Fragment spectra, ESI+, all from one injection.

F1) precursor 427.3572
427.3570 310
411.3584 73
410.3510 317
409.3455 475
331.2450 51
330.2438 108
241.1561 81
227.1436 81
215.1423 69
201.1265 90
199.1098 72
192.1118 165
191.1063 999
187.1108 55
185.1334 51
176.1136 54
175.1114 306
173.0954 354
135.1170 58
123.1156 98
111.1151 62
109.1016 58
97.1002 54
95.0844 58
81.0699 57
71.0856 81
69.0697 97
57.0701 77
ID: Fragments: 409.3455 C29H45O+, 191.1063 C12H15O2+, 173.0954 C12H13O+. Composition C29H47O2+; not identified further. Retention 8.3 min.

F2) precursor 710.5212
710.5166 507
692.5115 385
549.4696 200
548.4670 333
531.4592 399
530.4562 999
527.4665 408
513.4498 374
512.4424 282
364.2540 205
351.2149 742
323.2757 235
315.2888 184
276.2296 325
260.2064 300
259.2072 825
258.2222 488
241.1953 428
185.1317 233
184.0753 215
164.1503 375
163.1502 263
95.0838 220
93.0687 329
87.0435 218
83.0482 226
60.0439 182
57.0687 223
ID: Fragment formulas: 530.4562 C34H60NO3+, 351.2149 C20H31O5+, 258.2222 C18H28N+. Composition C40H72NO9+; not identified further. Retention 8.3 min.
Candidates for C40H71NO9 [M+H]+, with the chance of each: CCCCCCCCCCCCCCC(O)C(O)C(COC1OC(CO)C(O)C(O)C1O)NC(=O)CCCCCCCCCc1ccccc1, p=10%; none of these, p=90%

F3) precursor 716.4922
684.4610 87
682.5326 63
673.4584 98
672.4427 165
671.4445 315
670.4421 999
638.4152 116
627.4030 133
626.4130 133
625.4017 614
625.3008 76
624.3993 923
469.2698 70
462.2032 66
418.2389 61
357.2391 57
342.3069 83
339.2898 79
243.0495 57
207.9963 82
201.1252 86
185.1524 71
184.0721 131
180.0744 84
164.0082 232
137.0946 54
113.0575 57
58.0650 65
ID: Unassigned. Retention 8.5 min.

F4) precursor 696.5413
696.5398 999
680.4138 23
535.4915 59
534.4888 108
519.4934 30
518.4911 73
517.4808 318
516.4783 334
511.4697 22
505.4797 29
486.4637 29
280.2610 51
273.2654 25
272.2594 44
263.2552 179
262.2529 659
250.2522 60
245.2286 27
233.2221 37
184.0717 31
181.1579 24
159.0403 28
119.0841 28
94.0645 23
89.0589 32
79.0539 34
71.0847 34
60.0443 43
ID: Fragment formulas: 534.4888 C34H64NO3+, 517.4808 C31H65O5+, 516.4783 C34H62NO2+, 262.2529 C18H32N+. Likely formula C40H73NO8 ([M+H]+, ion C40H74NO8+). Class: Sphingolipids. Retention 8.7 min.

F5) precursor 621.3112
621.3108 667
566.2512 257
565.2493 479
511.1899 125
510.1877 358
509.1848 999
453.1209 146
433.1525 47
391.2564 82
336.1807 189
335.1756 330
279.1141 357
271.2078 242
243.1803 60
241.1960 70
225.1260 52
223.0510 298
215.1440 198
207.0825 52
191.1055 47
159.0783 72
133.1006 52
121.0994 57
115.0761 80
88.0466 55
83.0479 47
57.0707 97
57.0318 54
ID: Fragment formulas: 565.2493 C29H43O7P2+, 509.1848 C25H35O7P2+, 279.1141 C15H20O3P+. Likely formula C33H50O7P2 ([M+H]+, ion C33H51O7P2+). Retention 9.0 min.
Candidates for C33H50O7P2 [M+H]+, with the chance of each: CC(C)(C)c1ccc(OP2OCC3(CO2)COP(=O)(Oc2ccc(C(C)(C)C)cc2C(C)(C)C)OC3)c(C(C)(C)C)c1, p=12%; CC(C)(C)c1ccc(OP2(=O)CC3(CO2)COP(=O)(Oc2ccc(C(C)(C)C)cc2C(C)(C)C)OC3)c(C(C)(C)C)c1 (in silico), p=4%; CC(C)(C)c1ccc(OP2OCC3(CO2)COP(Oc2cc(O)c(C(C)(C)C)cc2C(C)(C)C)OC3)c(C(C)(C)C)c1 (in silico), p=3%; none of these, p=81%

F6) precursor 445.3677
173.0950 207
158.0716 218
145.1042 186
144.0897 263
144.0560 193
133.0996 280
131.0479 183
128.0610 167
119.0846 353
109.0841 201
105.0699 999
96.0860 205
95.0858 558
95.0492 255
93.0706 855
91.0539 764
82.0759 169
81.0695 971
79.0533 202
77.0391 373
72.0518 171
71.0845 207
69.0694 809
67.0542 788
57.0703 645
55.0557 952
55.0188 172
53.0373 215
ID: Peaks explained: 105.0699 C8H9+, 93.0706 C7H9+, 91.0539 C7H7+, 81.0695 C6H9+, 69.0694 C5H9+, 67.0542 C5H7+. Composition C29H49O3+; not identified further. Retention 9.1 min.

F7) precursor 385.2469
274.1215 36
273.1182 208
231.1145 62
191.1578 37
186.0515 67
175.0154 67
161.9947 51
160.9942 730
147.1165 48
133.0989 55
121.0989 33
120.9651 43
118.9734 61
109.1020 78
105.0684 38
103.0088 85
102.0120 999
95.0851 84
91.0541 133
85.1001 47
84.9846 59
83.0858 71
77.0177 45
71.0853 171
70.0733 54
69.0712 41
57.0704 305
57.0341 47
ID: Peaks explained: 95.0851 C7H11+, 91.0541 C7H7+, 71.0853 C5H11+, 57.0704 C4H9+. Likely formula C19H36N4S2 ([M+H]+, ion C19H37N4S2+). Retention 9.2 min.
Candidates for C19H36N4S2 [M+H]+, with the chance of each: 4,6-bis(octylsulfanyl)-1,3,5-triazin-2-amine, CCCCCCCCSc1nc(N)nc(SCCCCCCCC)n1, p=27%; 6-(dioctylamino)-1H-1,3,5-triazine-2,4-dithione, CCCCCCCCN(CCCCCCCC)c1nc(=S)[nH]c(=S)[nH]1, p=15%; none of these, p=58%

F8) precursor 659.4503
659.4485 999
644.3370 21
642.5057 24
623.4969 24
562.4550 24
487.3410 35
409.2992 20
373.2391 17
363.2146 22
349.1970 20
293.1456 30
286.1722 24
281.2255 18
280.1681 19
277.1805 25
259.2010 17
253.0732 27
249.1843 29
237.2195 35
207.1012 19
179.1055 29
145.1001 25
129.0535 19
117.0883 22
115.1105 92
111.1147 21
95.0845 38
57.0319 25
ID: No confident match or formula. Retention 9.3 min.

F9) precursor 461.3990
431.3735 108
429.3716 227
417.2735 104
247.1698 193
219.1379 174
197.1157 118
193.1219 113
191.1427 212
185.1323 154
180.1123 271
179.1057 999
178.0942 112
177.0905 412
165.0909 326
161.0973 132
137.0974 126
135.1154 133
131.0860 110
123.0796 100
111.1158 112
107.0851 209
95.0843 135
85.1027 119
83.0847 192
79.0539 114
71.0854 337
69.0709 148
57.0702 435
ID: Assigned ions: 179.1057 C11H15O2+, 57.0702 C4H9+. Composition C30H53O3+; not identified further. Retention 9.6 min.
Candidates for C30H52O3 [M+H]+, with the chance of each: COC(C)(CCCC(C)CCCC(C)CCCC(C)C)CCC1=C(C)C(=O)C(C)=C(C)C1=O, p=8%; CCCC1=C(CCC(C)(O)CCCC(C)CCCC(C)CCCC(C)C)C(=O)C(C)=CC1=O, p=8%; none of these, p=84%

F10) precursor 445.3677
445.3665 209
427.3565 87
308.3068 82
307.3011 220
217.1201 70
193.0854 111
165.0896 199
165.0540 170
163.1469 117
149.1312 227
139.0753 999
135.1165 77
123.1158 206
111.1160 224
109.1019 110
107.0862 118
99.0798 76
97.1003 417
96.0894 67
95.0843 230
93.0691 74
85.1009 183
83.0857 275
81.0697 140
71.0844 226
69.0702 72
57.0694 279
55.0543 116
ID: Assigned ions: 139.0753 C8H11O2+, 97.1003 C7H13+, 83.0857 C6H11+, 57.0694 C4H9+. Composition C29H49O3+; not identified further. Retention 9.6 min.

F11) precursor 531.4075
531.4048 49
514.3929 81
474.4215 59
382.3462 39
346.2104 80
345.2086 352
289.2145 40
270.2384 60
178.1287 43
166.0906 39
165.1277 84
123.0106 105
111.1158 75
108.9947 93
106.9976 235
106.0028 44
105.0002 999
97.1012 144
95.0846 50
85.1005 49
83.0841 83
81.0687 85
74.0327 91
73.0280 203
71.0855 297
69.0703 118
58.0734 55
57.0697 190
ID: Peaks explained: 345.2086 C18H33O4S+, 106.9976 C2H3O5+, 105.0002 C3H5O2S+, 71.0855 C5H11+. Likely formula C30H58O5S ([M+H]+, ion C30H59O5S+). Class: Carboxylic acids and derivatives. Retention 10.2 min.
Candidates for C30H58O5S [M+H]+, with the chance of each: Didodecyl 3,3'-sulphinylbispropionate, CCCCCCCCCCCCOC(=O)CC[S+]([O-])CCC(=O)OCCCCCCCCCCCC, p=30%; CCCCCCCCCCCCOC(=O)CCSCCC(=O)OCCCCCCC(O)CCCCC, p=4%; CCCCCCCCCCCCOC(=O)CCSCC(O)C(=O)OCCCCCCCCCCCC, p=3%; CCCCCCCCCCCCOC(=O)CCSCCC(=O)OCCCCCCCCCCCCO (in silico), p=3%; none of these, p=60%

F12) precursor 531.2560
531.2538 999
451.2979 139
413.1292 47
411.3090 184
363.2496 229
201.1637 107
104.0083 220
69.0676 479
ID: Not annotated. Retention 11.1 min.

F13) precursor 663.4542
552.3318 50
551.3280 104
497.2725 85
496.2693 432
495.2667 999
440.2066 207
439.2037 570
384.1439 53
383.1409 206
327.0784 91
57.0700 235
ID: Not annotated. Retention 11.9 min.

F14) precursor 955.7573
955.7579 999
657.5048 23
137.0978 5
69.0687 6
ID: Ion formula probably C57H104NaO9+. Retention 12.5 min.

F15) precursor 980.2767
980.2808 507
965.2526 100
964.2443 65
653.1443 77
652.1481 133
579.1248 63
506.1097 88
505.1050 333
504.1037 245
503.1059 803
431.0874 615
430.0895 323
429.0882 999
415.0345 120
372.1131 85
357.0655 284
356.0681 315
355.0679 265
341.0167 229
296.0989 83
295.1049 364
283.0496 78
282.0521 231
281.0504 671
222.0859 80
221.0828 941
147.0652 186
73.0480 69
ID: No confident match or formula. Retention 14.0 min.

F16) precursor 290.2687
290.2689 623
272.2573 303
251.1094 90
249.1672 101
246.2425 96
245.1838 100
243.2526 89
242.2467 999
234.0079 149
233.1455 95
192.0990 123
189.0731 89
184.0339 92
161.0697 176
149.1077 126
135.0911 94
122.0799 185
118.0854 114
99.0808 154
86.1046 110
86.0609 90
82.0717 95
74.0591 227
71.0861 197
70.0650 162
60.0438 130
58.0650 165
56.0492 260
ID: Fragments: 272.2573 C16H34NO2+, 242.2467 C15H32NO+, 74.0591 C3H8NO+, 56.0492 C3H6N+. Composition C16H36NO3+; not identified further. Retention 14.3 min.

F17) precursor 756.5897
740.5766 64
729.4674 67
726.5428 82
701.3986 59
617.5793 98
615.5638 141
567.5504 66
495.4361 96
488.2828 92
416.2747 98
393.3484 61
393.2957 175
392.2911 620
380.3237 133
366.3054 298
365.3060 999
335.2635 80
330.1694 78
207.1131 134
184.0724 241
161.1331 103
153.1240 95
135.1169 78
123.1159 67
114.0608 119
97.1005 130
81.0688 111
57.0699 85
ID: Composition C43H83NO7P+; not identified further. Retention 14.4 min.

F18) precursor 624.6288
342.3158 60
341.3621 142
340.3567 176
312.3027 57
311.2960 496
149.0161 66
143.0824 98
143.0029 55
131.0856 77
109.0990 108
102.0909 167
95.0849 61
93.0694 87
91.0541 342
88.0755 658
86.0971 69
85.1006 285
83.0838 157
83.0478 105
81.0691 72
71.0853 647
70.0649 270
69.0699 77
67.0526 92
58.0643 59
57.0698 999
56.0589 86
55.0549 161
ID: Fragment formulas: 88.0755 C4H10NO+, 71.0853 C5H11+, 57.0698 C4H9+. Composition C40H82NO3+; not identified further. Retention 14.7 min.
Candidates for C40H81NO3 [M+H]+, with the chance of each: 2-[2-hydroxyethyl(octadecyl)amino]ethyl octadecanoate, CCCCCCCCCCCCCCCCCCN(CCO)CCOC(=O)CCCCCCCCCCCCCCCCC, p=48%; none of these, p=52%

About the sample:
Source: Tunicata
Mass spectrometer: 6545 Q-TOF LC/MS
Preparation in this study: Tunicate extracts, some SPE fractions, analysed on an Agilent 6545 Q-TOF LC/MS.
Method: Agilent 6545 Q-TOF LC/MS
Material: tunicate
Dataset: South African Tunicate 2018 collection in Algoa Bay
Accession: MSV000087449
